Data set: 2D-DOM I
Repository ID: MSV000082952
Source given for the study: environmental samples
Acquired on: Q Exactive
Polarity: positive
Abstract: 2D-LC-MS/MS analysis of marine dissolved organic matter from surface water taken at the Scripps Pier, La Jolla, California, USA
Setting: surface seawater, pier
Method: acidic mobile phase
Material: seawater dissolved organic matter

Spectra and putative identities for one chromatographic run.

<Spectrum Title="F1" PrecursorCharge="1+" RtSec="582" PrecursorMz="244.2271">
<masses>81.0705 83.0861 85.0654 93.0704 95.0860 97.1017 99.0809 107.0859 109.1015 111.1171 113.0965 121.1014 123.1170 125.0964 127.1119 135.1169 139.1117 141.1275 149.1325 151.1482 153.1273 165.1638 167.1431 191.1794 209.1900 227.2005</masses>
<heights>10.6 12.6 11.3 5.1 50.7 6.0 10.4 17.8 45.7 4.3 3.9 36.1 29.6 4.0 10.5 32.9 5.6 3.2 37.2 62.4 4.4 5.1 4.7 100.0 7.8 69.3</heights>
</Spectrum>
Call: The ion is C14H30NO2+.
Peaks: 227.2005 C14H27O2+ (NH3 lost); 209.1900 C14H25O+ (H2O + NH3 lost); 191.1794 C14H23+ (2 H2O + NH3 lost); 167.1431 C11H19O+ (C3H11NO lost); 165.1638 C12H21+ (C2H9NO2 lost); 151.1482 C11H19+ (C3H11NO2 lost); 149.1325 C11H17+ (C3H13NO2 lost); 127.1119 C8H15O+ (C6H15NO lost); 123.1170 C9H15+ (C5H15NO2 lost); 121.1014 C9H13+ (C5H17NO2 lost); 111.1171 C8H15+ (C6H15NO2 lost); 109.1015 C8H13+ (C6H17NO2 lost); 107.0859 C8H11+ (C6H19NO2 lost); 99.0809 C6H11O+ (C8H19NO lost); 97.1017 C7H13+ (C7H17NO2 lost); 95.0860 C7H11+ (C7H19NO2 lost); 93.0704 C7H9+ (C7H21NO2 lost); 85.0654 C5H9O+ (C9H21NO lost); 83.0861 C6H11+ (C8H19NO2 lost); 81.0705 C6H9+ (C8H21NO2 lost)

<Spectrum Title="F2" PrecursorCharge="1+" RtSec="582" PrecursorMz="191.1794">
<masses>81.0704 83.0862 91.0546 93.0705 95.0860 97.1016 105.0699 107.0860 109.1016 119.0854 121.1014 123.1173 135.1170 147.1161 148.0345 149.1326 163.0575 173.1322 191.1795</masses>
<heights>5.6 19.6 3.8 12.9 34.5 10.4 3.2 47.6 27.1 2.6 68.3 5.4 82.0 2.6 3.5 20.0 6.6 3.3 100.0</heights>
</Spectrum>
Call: The ion is C14H23+.
Peaks: 191.1795 C14H23+ precursor; 149.1326 C11H17+ (C3H6 lost); 135.1170 C10H15+ (C4H8 lost); 123.1173 C9H15+ (C5H8 lost); 121.1014 C9H13+ (C5H10 lost); 109.1016 C8H13+ (C6H10 lost); 107.0860 C8H11+ (C6H12 lost); 97.1016 C7H13+ (C7H10 lost); 95.0860 C7H11+ (C7H12 lost); 93.0705 C7H9+ (C7H14 lost); 91.0546 C7H7+ (C7H16 lost); 83.0862 C6H11+ (C8H12 lost); 81.0704 C6H9+ (C8H14 lost)

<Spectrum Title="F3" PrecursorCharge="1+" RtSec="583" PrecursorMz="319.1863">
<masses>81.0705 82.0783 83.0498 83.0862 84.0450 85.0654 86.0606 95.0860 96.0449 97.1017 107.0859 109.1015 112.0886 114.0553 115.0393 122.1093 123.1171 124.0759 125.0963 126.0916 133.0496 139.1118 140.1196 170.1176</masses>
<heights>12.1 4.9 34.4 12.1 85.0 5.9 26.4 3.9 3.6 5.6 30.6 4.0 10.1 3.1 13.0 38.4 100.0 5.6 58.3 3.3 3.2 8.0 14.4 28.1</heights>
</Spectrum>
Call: Ion formula probably C14H27N2O6+. This ion alone may not settle the call.
Peaks: 170.1176 C9H16NO2+ (C5H11NO4 lost); 139.1118 C9H15O+ (C5H12N2O5 lost); 125.0963 C8H13O+ (C6H14N2O5 lost); 124.0759 C7H10NO+ (C7H17NO5 lost); 123.1171 C9H15+ (C5H12N2O6 lost); 115.0393 C5H7O3+; 109.1015 C8H13+; 107.0859 C8H11+; 97.1017 C7H13+; 86.0606 C4H8NO+; 85.0654 C5H9O+; 84.0450 C4H6NO+; 83.0862 C6H11+; 83.0498 C5H7O+; 81.0705 C6H9+

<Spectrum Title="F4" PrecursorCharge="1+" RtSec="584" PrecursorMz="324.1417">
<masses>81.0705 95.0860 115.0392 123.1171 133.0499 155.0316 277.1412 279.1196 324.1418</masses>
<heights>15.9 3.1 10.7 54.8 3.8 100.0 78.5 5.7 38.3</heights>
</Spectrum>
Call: C14H23NNaO6+; most likely C14H23NO6 as [M+Na]+. No structure assigned. Class: Fatty Acyls.
Peaks: 324.1418 C14H23NNaO6+ precursor; 155.0316 C5H8NaO4+ (C9H15NO2 lost); 123.1171 C9H15+; 115.0392 C5H7O3+; 81.0705 C6H9+

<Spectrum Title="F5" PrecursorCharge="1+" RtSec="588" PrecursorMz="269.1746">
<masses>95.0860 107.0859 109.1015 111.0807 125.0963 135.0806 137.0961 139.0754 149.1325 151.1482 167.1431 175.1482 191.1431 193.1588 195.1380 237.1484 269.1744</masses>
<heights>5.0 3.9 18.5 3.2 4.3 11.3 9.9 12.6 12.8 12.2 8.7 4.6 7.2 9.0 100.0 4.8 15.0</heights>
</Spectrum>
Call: C15H25O4+; most likely C15H24O4 as [M+H]+. No structure assigned.
Peaks: 269.1744 C15H25O4+ precursor; 237.1484 C14H21O3+ (CH4O lost); 195.1380 C12H19O2+ (C3H6O2 lost); 193.1588 C13H21O+ (C2H4O3 lost); 191.1431 C13H19O+ (C2H6O3 lost); 175.1482 C13H19+ (C2H6O4 lost); 167.1431 C11H19O+ (C4H6O3 lost); 151.1482 C11H19+ (C4H6O4 lost); 149.1325 C11H17+ (C4H8O4 lost); 139.0754 C8H11O2+ (C7H14O2 lost); 137.0961 C9H13O+ (C6H12O3 lost); 135.0806 C9H11O+ (C6H14O3 lost); 125.0963 C8H13O+ (C7H12O3 lost); 109.1015 C8H13+ (C7H12O4 lost); 95.0860 C7H11+ (C8H14O4 lost)

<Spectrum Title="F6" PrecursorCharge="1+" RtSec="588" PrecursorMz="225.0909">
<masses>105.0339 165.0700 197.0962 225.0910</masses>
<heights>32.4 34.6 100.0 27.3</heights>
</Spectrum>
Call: The ion is C15H13O2+.
Peaks: 225.0910 C15H13O2+ precursor; 197.0962 C14H13O+ (CO lost); 165.0700 C13H9+ (C2H4O2 lost); 105.0339 C7H5O+ (C8H8O lost)

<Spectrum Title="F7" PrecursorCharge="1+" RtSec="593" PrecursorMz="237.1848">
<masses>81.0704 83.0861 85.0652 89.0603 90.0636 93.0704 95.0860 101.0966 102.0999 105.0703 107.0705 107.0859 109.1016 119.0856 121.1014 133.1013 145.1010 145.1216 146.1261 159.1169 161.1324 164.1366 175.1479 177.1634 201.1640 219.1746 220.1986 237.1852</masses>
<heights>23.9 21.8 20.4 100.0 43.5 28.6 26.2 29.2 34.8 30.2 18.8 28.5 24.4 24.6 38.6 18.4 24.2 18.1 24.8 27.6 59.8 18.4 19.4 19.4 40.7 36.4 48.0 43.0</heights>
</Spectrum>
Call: C15H25O2+; most likely C15H24O2 as [M+H]+. No structure assigned.
Peaks: 237.1852 C15H25O2+ precursor; 219.1746 C15H23O+ (H2O lost); 201.1640 C15H21+ (2 H2O lost); 177.1634 C13H21+ (C2H4O2 lost); 175.1479 C13H19+ (C2H6O2 lost); 161.1324 C12H17+ (C3H8O2 lost); 159.1169 C12H15+ (C3H10O2 lost); 133.1013 C10H13+ (C5H12O2 lost); 121.1014 C9H13+ (C6H12O2 lost); 119.0856 C9H11+ (C6H14O2 lost); 109.1016 C8H13+ (C7H12O2 lost); 107.0859 C8H11+ (C7H14O2 lost); 105.0703 C8H9+ (C7H16O2 lost); 101.0966 C6H13O+ (C9H12O lost); 95.0860 C7H11+ (C8H14O2 lost); 93.0704 C7H9+ (C8H16O2 lost); 85.0652 C5H9O+ (C10H16O lost); 83.0861 C6H11+ (C9H14O2 lost); 81.0704 C6H9+ (C9H16O2 lost)

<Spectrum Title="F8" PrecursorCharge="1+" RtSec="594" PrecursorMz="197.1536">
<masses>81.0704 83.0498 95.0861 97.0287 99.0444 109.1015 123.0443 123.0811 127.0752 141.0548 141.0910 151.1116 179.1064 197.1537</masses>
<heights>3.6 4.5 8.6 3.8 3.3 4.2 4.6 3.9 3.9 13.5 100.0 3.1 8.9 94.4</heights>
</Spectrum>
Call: The ion is C12H21O2+.
Peaks: 197.1537 C12H21O2+ precursor; 141.0910 C8H13O2+ (C4H8 lost); 109.1015 C8H13+ (C4H8O2 lost); 95.0861 C7H11+ (C5H10O2 lost); 83.0498 C5H7O+ (C7H14O lost)

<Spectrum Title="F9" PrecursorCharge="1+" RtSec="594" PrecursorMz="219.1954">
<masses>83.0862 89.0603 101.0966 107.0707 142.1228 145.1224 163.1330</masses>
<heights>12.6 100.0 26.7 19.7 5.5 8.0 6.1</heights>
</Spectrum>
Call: The ion is C12H27O3+. Class: Organooxygen compounds.
Peaks: 163.1330 C8H19O3+ (C4H8 lost); 145.1224 C8H17O2+ (C4H10O lost); 107.0707 C4H11O3+ (C8H16 lost); 101.0966 C6H13O+ (C6H14O2 lost); 83.0862 C6H11+ (C6H16O3 lost)

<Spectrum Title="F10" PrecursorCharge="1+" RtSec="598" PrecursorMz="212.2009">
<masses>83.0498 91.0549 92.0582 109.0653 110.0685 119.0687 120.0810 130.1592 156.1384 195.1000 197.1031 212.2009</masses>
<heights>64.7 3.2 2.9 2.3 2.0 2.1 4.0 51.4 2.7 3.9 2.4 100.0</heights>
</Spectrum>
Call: C13H26NO+; most likely C13H25NO as [M+H]+. No structure assigned. Class: Fatty Acyls.
Peaks: 212.2009 C13H26NO+ precursor; 156.1384 C9H18NO+ (C4H8 lost); 130.1592 C8H20N+ (C5H6O lost); 91.0549 C7H7+ (C6H19NO lost); 83.0498 C5H7O+ (C8H19N lost)
Structure candidates for C13H25NO [M+H]+, most likely first: CCCCCCCCNC(=O)C=C(C)C (in silico), p=19%; N,N-dibutyl-3-methylbut-2-enamide, CCCCN(CCCC)C(=O)C=C(C)C, p=3%; something else, p=78%

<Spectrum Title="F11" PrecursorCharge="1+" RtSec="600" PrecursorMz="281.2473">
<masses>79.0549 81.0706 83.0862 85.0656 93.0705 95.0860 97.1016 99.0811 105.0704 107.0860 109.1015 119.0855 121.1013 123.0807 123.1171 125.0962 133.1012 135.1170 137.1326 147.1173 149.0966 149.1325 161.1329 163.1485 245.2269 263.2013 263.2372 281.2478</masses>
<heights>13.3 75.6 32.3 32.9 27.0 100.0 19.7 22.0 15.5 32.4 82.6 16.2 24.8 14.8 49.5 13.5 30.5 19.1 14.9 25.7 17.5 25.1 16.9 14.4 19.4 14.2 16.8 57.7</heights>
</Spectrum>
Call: The ion is C18H33O2+. Class: Fatty Acyls.
Peaks: 281.2478 C18H33O2+ precursor; 263.2372 C18H31O+ (H2O lost); 245.2269 C18H29+ (2 H2O lost); 163.1485 C12H19+ (C6H14O2 lost); 149.1325 C11H17+ (C7H16O2 lost); 149.0966 C10H13O+ (C8H20O lost); 147.1173 C11H15+ (C7H18O2 lost); 137.1326 C10H17+ (C8H16O2 lost); 135.1170 C10H15+ (C8H18O2 lost); 133.1012 C10H13+ (C8H20O2 lost); 125.0962 C8H13O+ (C10H20O lost); 123.1171 C9H15+ (C9H18O2 lost); 123.0807 C8H11O+ (C10H22O lost); 121.1013 C9H13+ (C9H20O2 lost); 119.0855 C9H11+ (C9H22O2 lost); 109.1015 C8H13+ (C10H20O2 lost); 107.0860 C8H11+ (C10H22O2 lost); 105.0704 C8H9+ (C10H24O2 lost); 99.0811 C6H11O+ (C12H22O lost); 97.1016 C7H13+ (C11H20O2 lost); 95.0860 C7H11+ (C11H22O2 lost); 93.0705 C7H9+ (C11H24O2 lost); 85.0656 C5H9O+ (C13H24O lost); 83.0862 C6H11+ (C12H22O2 lost); 81.0706 C6H9+; 79.0549 C6H7+

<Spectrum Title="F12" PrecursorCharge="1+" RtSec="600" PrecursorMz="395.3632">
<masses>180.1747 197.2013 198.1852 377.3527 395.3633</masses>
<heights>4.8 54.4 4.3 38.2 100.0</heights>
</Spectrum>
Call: Ion formula probably C24H47N2O2+.
Peaks: 395.3633 C24H47N2O2+ precursor; 377.3527 C24H45N2O+ (H2O lost); 198.1852 C12H24NO+ (C12H23NO lost); 197.2013 C12H25N2+ (C12H22O2 lost); 180.1747 C12H22N+

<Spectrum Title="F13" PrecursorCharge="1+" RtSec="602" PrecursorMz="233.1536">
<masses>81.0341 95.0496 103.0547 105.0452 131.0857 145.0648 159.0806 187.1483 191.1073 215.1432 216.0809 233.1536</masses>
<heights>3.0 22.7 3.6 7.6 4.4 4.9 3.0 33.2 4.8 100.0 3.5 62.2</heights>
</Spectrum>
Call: The ion is C15H21O2+.
Peaks: 233.1536 C15H21O2+ precursor; 215.1432 C15H19O+ (H2O lost); 191.1073 C12H15O2+ (C3H6 lost); 187.1483 C14H19+ (CH2O2 lost); 145.0648 C10H9O+ (C5H12O lost); 131.0857 C10H11+ (C5H10O2 lost); 95.0496 C6H7O+ (C9H14O lost)

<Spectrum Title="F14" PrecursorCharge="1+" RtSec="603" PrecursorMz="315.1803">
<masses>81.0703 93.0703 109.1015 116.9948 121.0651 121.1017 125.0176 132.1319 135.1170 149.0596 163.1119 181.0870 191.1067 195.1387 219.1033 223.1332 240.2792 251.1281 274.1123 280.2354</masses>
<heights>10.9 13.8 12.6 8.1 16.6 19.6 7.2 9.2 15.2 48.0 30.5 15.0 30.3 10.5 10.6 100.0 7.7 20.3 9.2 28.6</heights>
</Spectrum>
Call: C16H27O6+; most likely C16H26O6 as [M+H]+. No structure assigned.
Peaks: 251.1281 C14H19O4+ (C2H8O2 lost); 223.1332 C13H19O3+ (C3H8O3 lost); 195.1387 C12H19O2+ (C4H8O4 lost); 181.0870 C10H13O3+ (C6H14O3 lost); 163.1119 C11H15O+ (C5H12O5 lost); 149.0596 C9H9O2+ (C7H18O4 lost); 135.1170 C10H15+ (C6H12O6 lost); 121.1017 C9H13+ (C7H14O6 lost); 121.0651 C8H9O+ (C8H18O5 lost); 109.1015 C8H13+; 93.0703 C7H9+; 81.0703 C6H9+

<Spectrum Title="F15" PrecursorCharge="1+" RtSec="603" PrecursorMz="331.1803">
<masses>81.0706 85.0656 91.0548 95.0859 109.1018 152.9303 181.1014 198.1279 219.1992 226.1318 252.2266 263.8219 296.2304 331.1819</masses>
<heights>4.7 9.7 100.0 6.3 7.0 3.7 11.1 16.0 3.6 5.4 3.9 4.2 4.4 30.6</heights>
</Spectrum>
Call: C22H23N2O+; most likely C22H22N2O as [M+H]+. No structure assigned.
Peaks: 331.1819 C22H23N2O+ precursor; 198.1279 C14H16N+ (C8H7NO lost); 181.1014 C14H13+ (C8H10N2O lost); 109.1018 C8H13+; 95.0859 C7H11+; 91.0548 C7H7+; 85.0656 C5H9O+; 81.0706 C6H9+

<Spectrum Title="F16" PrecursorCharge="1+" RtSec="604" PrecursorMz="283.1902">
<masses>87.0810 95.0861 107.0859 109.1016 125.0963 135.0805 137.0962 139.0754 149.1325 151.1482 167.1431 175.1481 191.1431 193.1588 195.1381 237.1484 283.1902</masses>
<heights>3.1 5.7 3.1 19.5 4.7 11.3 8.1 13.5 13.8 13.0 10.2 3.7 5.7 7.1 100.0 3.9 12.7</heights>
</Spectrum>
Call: C16H27O4+; most likely C16H26O4 as [M+H]+. No structure assigned.
Peaks: 283.1902 C16H27O4+ precursor; 195.1381 C12H19O2+ (C4H8O2 lost); 193.1588 C13H21O+ (C3H6O3 lost); 191.1431 C13H19O+ (C3H8O3 lost); 167.1431 C11H19O+ (C5H8O3 lost); 151.1482 C11H19+ (C5H8O4 lost); 149.1325 C11H17+ (C5H10O4 lost); 139.0754 C8H11O2+ (C8H16O2 lost); 137.0962 C9H13O+ (C7H14O3 lost); 135.0805 C9H11O+ (C7H16O3 lost); 125.0963 C8H13O+ (C8H14O3 lost); 109.1016 C8H13+ (C8H14O4 lost); 95.0861 C7H11+ (C9H16O4 lost)

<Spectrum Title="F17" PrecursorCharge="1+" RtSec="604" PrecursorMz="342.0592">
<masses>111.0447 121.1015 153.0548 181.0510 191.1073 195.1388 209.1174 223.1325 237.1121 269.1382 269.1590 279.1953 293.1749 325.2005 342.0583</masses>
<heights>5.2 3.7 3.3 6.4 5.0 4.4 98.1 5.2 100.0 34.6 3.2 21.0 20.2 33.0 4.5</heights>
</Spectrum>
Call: Unassigned.

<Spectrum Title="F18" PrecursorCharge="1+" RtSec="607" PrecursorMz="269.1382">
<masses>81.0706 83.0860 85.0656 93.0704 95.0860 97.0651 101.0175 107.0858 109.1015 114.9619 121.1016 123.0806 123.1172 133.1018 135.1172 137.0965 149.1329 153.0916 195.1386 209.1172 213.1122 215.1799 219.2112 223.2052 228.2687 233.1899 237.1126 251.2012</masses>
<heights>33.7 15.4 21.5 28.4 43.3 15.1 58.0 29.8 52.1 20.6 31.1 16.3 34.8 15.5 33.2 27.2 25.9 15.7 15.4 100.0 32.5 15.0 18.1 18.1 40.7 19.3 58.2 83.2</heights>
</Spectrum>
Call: C14H21O5+; most likely C14H20O5 as [M+H]+. No structure assigned.
Peaks: 237.1126 C13H17O4+ (CH4O lost); 213.1122 C11H17O4+ (C3H4O lost); 209.1172 C12H17O3+ (C2H4O2 lost); 195.1386 C12H19O2+ (C2H2O3 lost); 153.0916 C9H13O2+ (C5H8O3 lost); 149.1329 C11H17+ (C3H4O5 lost); 137.0965 C9H13O+ (C5H8O4 lost); 135.1172 C10H15+ (C4H6O5 lost); 133.1018 C10H13+ (C4H8O5 lost); 123.1172 C9H15+ (C5H6O5 lost); 123.0806 C8H11O+ (C6H10O4 lost); 121.1016 C9H13+ (C5H8O5 lost); 109.1015 C8H13+ (C6H8O5 lost); 107.0858 C8H11+ (C6H10O5 lost); 97.0651 C6H9O+ (C8H12O4 lost); 95.0860 C7H11+ (C7H10O5 lost); 93.0704 C7H9+ (C7H12O5 lost); 85.0656 C5H9O+ (C9H12O4 lost); 83.0860 C6H11+ (C8H10O5 lost); 81.0706 C6H9+ (C8H12O5 lost)

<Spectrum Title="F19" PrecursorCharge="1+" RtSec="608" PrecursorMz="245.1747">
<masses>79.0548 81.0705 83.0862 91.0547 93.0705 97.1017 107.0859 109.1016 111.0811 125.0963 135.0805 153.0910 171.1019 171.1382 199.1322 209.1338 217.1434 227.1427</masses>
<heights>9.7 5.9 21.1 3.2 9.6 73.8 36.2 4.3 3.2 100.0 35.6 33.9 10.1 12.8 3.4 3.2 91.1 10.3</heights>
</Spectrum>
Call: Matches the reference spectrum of Diethyl azelate. Formula C13H24O4, ion [M+H]+, structure CCOC(=O)CCCCCCCC(=O)OCC. Class: Lipids and lipid-like molecules / Fatty Acyls.
Peaks: 217.1434 C11H21O4+ (C2H4 lost); 171.1382 C10H19O2+ from *CCCCCCCC(=O)OCC; 171.1019 C9H15O3+ (C4H10O lost); 125.0963 C8H13O+ (C5H12O3 lost); 111.0811 C7H11O+ (C6H14O3 lost); 109.1016 C8H13+ (C5H12O4 lost); 107.0859 C8H11+ (C5H14O4 lost); 97.1017 C7H13+ (C6H12O4 lost); 93.0705 C7H9+ (C6H16O4 lost); 91.0547 C7H7+ (C6H18O4 lost); 83.0862 C6H11+ (C7H14O4 lost); 81.0705 C6H9+ (C7H16O4 lost)

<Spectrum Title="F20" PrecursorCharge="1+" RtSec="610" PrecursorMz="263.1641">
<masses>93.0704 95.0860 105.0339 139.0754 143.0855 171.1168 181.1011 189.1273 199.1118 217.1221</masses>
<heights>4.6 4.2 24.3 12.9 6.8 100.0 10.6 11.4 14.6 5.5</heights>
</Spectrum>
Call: The ion is C16H23O3+.
Peaks: 217.1221 C14H17O2+ (C2H6O lost); 199.1118 C14H15O+ (C2H8O2 lost); 189.1273 C13H17O+ (C3H6O2 lost); 181.1011 C14H13+ (C2H10O3 lost); 171.1168 C13H15+ (C3H8O3 lost); 143.0855 C11H11+ (C5H12O3 lost); 139.0754 C8H11O2+ (C8H12O lost); 105.0339 C7H5O+ (C9H18O2 lost); 95.0860 C7H11+ (C9H12O3 lost); 93.0704 C7H9+ (C9H14O3 lost)

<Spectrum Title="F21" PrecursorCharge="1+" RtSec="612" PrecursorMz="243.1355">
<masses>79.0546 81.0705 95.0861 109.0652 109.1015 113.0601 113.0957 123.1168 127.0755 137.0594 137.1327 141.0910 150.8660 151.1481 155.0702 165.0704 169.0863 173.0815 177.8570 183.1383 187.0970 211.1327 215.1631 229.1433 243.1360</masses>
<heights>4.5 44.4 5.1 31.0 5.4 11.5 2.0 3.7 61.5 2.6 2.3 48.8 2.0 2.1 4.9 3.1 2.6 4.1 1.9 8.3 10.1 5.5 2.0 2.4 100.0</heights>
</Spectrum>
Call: The ion is C14H20NaO2+. This ion alone may not settle the call.
Peaks: 243.1360 C14H20NaO2+ precursor; 183.1383 C11H19O2+ (C3HNa lost); 141.0910 C8H13O2+ (C6H7Na lost); 137.0594 C8H9O2+ (C6H11Na lost); 127.0755 C7H11O2+ (C7H9Na lost); 123.1168 C9H15+ (C5H5NaO2 lost); 113.0601 C6H9O2+ (C8H11Na lost); 109.1015 C8H13+ (C6H7NaO2 lost); 109.0652 C7H9O+ (C7H11NaO lost); 95.0861 C7H11+ (C7H9NaO2 lost); 81.0705 C6H9+ (C8H11NaO2 lost); 79.0546 C6H7+ (C8H13NaO2 lost)

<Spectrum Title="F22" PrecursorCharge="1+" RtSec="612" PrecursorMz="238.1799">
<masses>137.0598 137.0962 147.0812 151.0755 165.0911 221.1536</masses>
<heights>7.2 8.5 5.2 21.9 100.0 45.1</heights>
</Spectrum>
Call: The ion is C14H24NO2+.
Peaks: 221.1536 C14H21O2+ (NH3 lost); 165.0911 C10H13O2+ (C4H11N lost); 151.0755 C9H11O2+ (C5H13N lost); 137.0962 C9H13O+ (C5H11NO lost); 137.0598 C8H9O2+ (C6H15N lost)
